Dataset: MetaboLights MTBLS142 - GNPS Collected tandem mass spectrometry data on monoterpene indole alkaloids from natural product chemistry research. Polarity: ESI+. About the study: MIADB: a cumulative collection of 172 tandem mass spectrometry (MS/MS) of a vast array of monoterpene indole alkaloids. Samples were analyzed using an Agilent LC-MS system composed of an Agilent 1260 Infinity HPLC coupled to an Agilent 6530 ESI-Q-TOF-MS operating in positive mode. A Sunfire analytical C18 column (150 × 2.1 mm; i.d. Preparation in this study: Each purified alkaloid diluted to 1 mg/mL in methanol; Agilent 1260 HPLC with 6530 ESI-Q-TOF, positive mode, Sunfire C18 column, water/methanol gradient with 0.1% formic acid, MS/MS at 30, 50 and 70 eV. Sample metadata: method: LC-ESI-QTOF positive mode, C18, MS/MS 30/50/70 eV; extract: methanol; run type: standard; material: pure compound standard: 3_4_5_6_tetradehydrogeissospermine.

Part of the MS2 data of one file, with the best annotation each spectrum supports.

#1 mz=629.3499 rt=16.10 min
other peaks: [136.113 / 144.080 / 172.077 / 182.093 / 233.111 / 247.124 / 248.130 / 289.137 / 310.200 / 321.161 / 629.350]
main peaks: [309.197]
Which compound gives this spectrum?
The ion is C40H45N4O3+.
Peak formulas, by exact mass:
629.350: precursor
309.197: C20H25N2O+
247.124: C17H15N2+
182.093: C8H12N3O2+
144.080: C10H10N+

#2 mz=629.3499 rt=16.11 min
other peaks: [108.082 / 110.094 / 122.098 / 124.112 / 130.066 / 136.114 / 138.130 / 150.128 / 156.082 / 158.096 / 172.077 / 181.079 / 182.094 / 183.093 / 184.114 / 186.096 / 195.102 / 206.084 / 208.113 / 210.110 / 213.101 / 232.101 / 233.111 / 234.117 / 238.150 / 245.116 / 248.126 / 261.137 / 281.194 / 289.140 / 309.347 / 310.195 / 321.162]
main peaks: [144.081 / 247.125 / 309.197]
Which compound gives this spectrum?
The ion is C40H45N4O3+.
Peak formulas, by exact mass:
309.197: C20H25N2O+
183.093: C12H11N2+
158.096: C11H12N+
156.082: C11H10N+
150.128: C10H16N+
144.081: C10H10N+
124.112: C8H14N+

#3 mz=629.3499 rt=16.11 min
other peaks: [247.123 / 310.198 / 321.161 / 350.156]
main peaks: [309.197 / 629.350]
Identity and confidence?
The ion is C40H45N4O3+.
Peak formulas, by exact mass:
629.350: precursor
309.197: C20H25N2O+
247.123: C17H15N2+
